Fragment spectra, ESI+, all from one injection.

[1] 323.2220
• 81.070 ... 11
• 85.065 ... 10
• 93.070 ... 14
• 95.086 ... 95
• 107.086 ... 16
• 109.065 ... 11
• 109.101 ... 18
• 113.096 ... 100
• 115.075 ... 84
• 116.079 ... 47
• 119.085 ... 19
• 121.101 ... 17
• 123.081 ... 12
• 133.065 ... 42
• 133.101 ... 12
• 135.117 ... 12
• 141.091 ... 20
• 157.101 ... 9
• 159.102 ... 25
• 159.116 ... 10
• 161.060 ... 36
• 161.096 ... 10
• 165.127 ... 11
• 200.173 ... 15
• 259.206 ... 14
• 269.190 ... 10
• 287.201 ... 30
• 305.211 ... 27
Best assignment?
Ion formula C19H31O4+; adduct and structure open. (p = 0.99). tR 580 s.
Fragment ions: 81.070 = C6H9+ | 85.065 = C5H9O+ | 93.070 = C7H9+ | 95.086 = C7H11+ | 107.086 = C8H11+ | 109.065 = C7H9O+ | 109.101 = C8H13+ | 113.096 = C7H13O+ | 115.075 = C6H11O2+ | 119.085 = C9H11+ | 121.101 = C9H13+ | 123.081 = C8H11O+ | 133.065 = C9H9O+ | 133.101 = C10H13+ | 135.117 = C10H15+ | 141.091 = C8H13O2+ | 157.101 = C12H13+ | 159.102 = C8H15O3+ | 161.060 = C10H9O2+ | 161.096 = C11H13O+ | 165.127 = C11H17O+ | 259.206 = C18H27O+ (CH2O2 + H2O lost) | 269.190 = C19H25O+ (3 H2O lost) | 287.201 = C19H27O2+ (2 H2O lost) | 305.211 = C19H29O3+ (H2O lost)

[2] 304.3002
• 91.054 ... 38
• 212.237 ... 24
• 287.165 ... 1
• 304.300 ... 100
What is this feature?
Benzododecinium, CCCCCCCCCCCC[N+](C)(C)Cc1ccccc1 or a close isomer (C21H38N, [M]+). Likely class: Benzene and substituted derivatives. (p = 0.97). tR 595 s.
Ranked candidates for C21H38N [M]+: Benzododecinium, CCCCCCCCCCCC[N+](C)(C)Cc1ccccc1: 97% | none of these: 3%
Fragment ions: 91.054 = C7H7+ | 212.237 = C14H30N+ (C7H8 lost) | 304.300 = C21H38N+ (precursor)

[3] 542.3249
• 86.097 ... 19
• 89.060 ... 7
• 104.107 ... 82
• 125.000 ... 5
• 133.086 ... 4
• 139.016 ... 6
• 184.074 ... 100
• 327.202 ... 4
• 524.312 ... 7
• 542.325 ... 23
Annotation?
LPC 20:5, C28H48NO7P, [M+H]+; lysophosphatidylcholine by its class-specific fragments. tR 590 s.
Fragment ions: 86.097 = C5H12N+ | 104.107 = C5H14NO+ | 125.000 = C2H6O4P+ | 139.016 = C3H8O4P+ | 184.074 = C5H15NO4P+ | 542.325 = C28H49NO7P+ (precursor)

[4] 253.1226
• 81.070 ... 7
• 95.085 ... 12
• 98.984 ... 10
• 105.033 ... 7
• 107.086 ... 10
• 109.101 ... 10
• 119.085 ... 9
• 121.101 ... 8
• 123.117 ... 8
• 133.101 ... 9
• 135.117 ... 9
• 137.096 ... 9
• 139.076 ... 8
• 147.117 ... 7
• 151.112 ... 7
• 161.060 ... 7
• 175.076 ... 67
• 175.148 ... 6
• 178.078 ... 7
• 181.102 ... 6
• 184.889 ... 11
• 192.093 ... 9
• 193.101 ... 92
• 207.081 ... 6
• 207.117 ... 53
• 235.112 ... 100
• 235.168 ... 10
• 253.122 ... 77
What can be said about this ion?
Ion formula C17H17O2+; adduct and structure open. (p = 1.00). tR 593 s.
Fragment ions: 81.070 = C6H9+ | 95.085 = C7H11+ | 105.033 = C7H5O+ | 107.086 = C8H11+ | 119.085 = C9H11+ | 121.101 = C9H13+ | 133.101 = C10H13+ | 137.096 = C9H13O+ | 139.076 = C8H11O2+ | 161.060 = C10H9O2+ (C7H8 lost) | 175.076 = C11H11O2+ (C6H6 lost) | 181.102 = C14H13+ (C3H4O2 lost) | 193.101 = C15H13+ (C2H4O2 lost) | 207.081 = C15H11O+ (C2H6O lost) | 207.117 = C16H15+ (CH2O2 lost) | 235.112 = C17H15O+ (H2O lost) | 253.122 = C17H17O2+ (precursor)

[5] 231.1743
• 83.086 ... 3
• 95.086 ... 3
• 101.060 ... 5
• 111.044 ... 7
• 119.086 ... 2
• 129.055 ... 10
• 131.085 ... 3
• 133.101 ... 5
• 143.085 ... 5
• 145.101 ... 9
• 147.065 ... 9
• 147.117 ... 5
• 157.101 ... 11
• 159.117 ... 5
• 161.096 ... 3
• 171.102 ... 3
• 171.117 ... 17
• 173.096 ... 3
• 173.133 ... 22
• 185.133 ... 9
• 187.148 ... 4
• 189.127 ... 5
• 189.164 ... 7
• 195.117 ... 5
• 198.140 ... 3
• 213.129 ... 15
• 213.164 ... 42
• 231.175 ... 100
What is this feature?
Ion formula C16H23O+; adduct and structure open. (p = 1.00). tR 600 s.
Fragment ions: 83.086 = C6H11+ | 95.086 = C7H11+ | 119.086 = C9H11+ | 131.085 = C10H11+ | 133.101 = C10H13+ (C6H10O lost) | 143.085 = C11H11+ (C5H12O lost) | 145.101 = C11H13+ (C5H10O lost) | 147.117 = C11H15+ (C5H8O lost) | 157.101 = C12H13+ (C4H10O lost) | 159.117 = C12H15+ (C4H8O lost) | 161.096 = C11H13O+ (C5H10 lost) | 171.117 = C13H15+ (C3H8O lost) | 173.096 = C12H13O+ (C4H10 lost) | 173.133 = C13H17+ (C3H6O lost) | 185.133 = C14H17+ (C2H6O lost) | 187.148 = C14H19+ (C2H4O lost) | 189.127 = C13H17O+ (C3H6 lost) | 189.164 = C14H21+ (C2H2O lost) | 213.164 = C16H21+ (H2O lost) | 231.175 = C16H23O+ (precursor)

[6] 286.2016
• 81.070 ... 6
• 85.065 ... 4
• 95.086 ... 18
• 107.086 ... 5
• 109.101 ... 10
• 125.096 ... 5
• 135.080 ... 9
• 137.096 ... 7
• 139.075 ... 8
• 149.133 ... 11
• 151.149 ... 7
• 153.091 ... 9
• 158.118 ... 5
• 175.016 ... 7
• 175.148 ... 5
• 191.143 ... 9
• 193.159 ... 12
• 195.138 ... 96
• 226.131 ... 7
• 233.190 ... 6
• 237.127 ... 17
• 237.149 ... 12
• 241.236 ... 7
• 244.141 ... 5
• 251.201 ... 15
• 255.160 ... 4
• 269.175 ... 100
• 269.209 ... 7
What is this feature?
Ion formula C15H28NO4+; adduct and structure open. (p = 1.00). tR 594 s.
Fragment ions: 81.070 = C6H9+ | 85.065 = C5H9O+ | 95.086 = C7H11+ | 107.086 = C8H11+ | 109.101 = C8H13+ | 125.096 = C8H13O+ | 135.080 = C9H11O+ | 137.096 = C9H13O+ | 139.075 = C8H11O2+ | 149.133 = C11H17+ | 151.149 = C11H19+ | 153.091 = C9H13O2+ | 158.118 = C8H16NO2+ | 175.148 = C13H19+ | 191.143 = C13H19O+ (C2H9NO3 lost) | 193.159 = C13H21O+ (C2H7NO3 lost) | 195.138 = C12H19O2+ (C3H9NO2 lost) | 237.149 = C14H21O3+ (CH7NO lost) | 255.160 = C14H23O4+ (CH5N lost) | 269.175 = C15H25O4+ (NH3 lost)

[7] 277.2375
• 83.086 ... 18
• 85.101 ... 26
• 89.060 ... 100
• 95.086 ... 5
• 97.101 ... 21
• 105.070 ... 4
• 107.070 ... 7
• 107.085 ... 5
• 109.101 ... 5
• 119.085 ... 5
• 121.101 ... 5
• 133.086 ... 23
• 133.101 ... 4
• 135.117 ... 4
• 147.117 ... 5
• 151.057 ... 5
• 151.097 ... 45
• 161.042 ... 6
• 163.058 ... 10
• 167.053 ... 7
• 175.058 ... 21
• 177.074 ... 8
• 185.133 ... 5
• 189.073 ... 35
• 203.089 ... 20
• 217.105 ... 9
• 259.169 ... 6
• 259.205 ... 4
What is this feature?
Ion C15H33O4+, likely [M+H]+ of C15H32O4; structure open. (p = 0.99). tR 599 s.
Ranked candidates for C15H32O4 [M+H]+: 2-[2-(2-nonoxyethoxy)ethoxy]ethanol, CCCCCCCCCOCCOCCOCCO: 17% | none of these: 83%
Fragment ions: 83.086 = C6H11+ | 85.101 = C6H13+ | 95.086 = C7H11+ | 97.101 = C7H13+ | 105.070 = C8H9+ | 107.070 = C4H11O3+ | 107.085 = C8H11+ | 109.101 = C8H13+ | 119.085 = C9H11+ | 121.101 = C9H13+ | 133.101 = C10H13+ | 147.117 = C11H15+ | 151.097 = C6H15O4+

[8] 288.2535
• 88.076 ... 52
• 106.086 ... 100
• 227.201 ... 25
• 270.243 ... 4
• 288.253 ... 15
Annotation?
Lauryl diethanolamide, CCCCCCCCCCCC(=O)N(CCO)CCO or a close isomer (C16H33NO3, [M+H]+). Likely class: Fatty Acyls. (p = 0.99). tR 585 s.
Fragment ions: 88.076 = C4H10NO+ | 106.086 = C4H12NO2+ | 227.201 = C14H27O2+ (C2H7NO lost) | 288.253 = C16H34NO3+ (precursor)

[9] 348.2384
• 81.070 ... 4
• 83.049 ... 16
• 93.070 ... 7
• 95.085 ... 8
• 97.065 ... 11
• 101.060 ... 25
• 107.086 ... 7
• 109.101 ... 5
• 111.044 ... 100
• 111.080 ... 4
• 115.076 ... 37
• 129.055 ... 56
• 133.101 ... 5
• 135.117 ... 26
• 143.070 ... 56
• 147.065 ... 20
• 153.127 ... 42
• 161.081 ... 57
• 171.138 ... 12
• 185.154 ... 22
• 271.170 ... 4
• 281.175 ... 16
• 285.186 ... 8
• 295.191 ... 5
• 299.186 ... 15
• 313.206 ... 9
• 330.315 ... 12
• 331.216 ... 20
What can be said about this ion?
Ion C17H34NO6+, likely [M+NH4]+ of C17H30O6; structure open. Likely class: Fatty Acyls. (p = 1.00). tR 586 s.
Fragment ions: 81.070 = C6H9+ | 83.049 = C5H7O+ | 93.070 = C7H9+ | 95.085 = C7H11+ | 97.065 = C6H9O+ | 101.060 = C5H9O2+ | 107.086 = C8H11+ | 109.101 = C8H13+ | 111.044 = C6H7O2+ | 115.076 = C6H11O2+ | 129.055 = C6H9O3+ | 133.101 = C10H13+ | 135.117 = C10H15+ | 143.070 = C7H11O3+ | 147.065 = C6H11O4+ | 153.127 = C10H17O+ | 161.081 = C7H13O4+ | 171.138 = C10H19O2+ | 185.154 = C11H21O2+ | 281.175 = C16H25O4+ (CH9NO2 lost) | 295.191 = C17H27O4+ (2 H2O + NH3 lost) | 299.186 = C16H27O5+ (CH7NO lost)

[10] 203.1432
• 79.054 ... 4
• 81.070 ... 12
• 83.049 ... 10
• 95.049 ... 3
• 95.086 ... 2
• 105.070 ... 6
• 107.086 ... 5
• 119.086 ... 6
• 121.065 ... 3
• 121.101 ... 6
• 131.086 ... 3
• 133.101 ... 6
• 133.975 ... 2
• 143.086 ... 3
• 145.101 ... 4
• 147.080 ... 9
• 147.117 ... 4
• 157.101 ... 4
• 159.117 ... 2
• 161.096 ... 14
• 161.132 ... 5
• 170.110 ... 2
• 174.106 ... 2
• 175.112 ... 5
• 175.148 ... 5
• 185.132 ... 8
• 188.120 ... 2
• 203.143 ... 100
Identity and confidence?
Ion formula C14H19O+; adduct and structure open. (p = 1.00). tR 598 s.
Fragment ions: 79.054 = C6H7+ | 81.070 = C6H9+ | 83.049 = C5H7O+ | 95.049 = C6H7O+ | 95.086 = C7H11+ | 105.070 = C8H9+ (C6H10O lost) | 107.086 = C8H11+ (C6H8O lost) | 119.086 = C9H11+ (C5H8O lost) | 121.065 = C8H9O+ (C6H10 lost) | 121.101 = C9H13+ (C5H6O lost) | 131.086 = C10H11+ (C4H8O lost) | 133.101 = C10H13+ (C4H6O lost) | 143.086 = C11H11+ (C3H8O lost) | 145.101 = C11H13+ (C3H6O lost) | 147.080 = C10H11O+ (C4H8 lost) | 147.117 = C11H15+ (C3H4O lost) | 157.101 = C12H13+ (C2H6O lost) | 159.117 = C12H15+ (C2H4O lost) | 161.096 = C11H13O+ (C3H6 lost) | 161.132 = C12H17+ (C2H2O lost) | 170.110 = C13H14+• | 175.112 = C12H15O+ (C2H4 lost) | 175.148 = C13H19+ (CO lost) | 185.132 = C14H17+ (H2O lost) | 188.120 = C13H16O+• | 203.143 = C14H19O+ (precursor)

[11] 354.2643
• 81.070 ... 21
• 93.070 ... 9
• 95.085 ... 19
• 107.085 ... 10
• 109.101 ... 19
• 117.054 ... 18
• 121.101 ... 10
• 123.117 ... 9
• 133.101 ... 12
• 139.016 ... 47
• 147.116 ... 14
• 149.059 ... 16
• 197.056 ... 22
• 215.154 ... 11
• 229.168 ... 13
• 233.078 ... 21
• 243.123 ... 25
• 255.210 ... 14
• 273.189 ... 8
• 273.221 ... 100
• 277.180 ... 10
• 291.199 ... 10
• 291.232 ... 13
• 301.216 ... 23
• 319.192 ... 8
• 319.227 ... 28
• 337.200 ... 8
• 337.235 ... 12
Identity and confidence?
Ion C20H36NO4+, likely [M+NH4]+ of C20H32O4; structure open. (p = 0.93). tR 592 s.
Fragment ions: 81.070 = C6H9+ | 93.070 = C7H9+ | 95.085 = C7H11+ | 107.085 = C8H11+ | 109.101 = C8H13+ | 117.054 = C5H9O3+ | 121.101 = C9H13+ | 123.117 = C9H15+ | 133.101 = C10H13+ | 147.116 = C11H15+ | 149.059 = C9H9O2+ | 273.221 = C19H29O+ (CH7NO3 lost) | 277.180 = C17H25O3+ (C3H11NO lost) | 291.232 = C19H31O2+ (CH5NO2 lost) | 301.216 = C20H29O2+ (2 H2O + NH3 lost) | 319.227 = C20H31O3+ (H2O + NH3 lost)

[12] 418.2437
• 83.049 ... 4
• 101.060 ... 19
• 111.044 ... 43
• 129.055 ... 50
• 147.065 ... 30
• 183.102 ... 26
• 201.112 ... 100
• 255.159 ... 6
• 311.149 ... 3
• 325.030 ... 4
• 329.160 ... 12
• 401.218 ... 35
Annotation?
Ion formula C20H36NO8+; adduct and structure open. (p = 1.00). tR 583 s.
Fragment ions: 83.049 = C5H7O+ | 101.060 = C5H9O2+ | 111.044 = C6H7O2+ | 129.055 = C6H9O3+ | 147.065 = C6H11O4+ | 183.102 = C10H15O3+ | 201.112 = C10H17O4+ | 255.159 = C14H23O4+ | 329.160 = C16H25O7+ (C4H11NO lost) | 401.218 = C20H33O8+ (NH3 lost)

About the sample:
Source given for the study: environmental samples
Acquired on: Q Exactive
Setting: coral reef
Material: reef water dissolved organic matter
Dataset: Moorea2021 Diel PearlJam Recharge
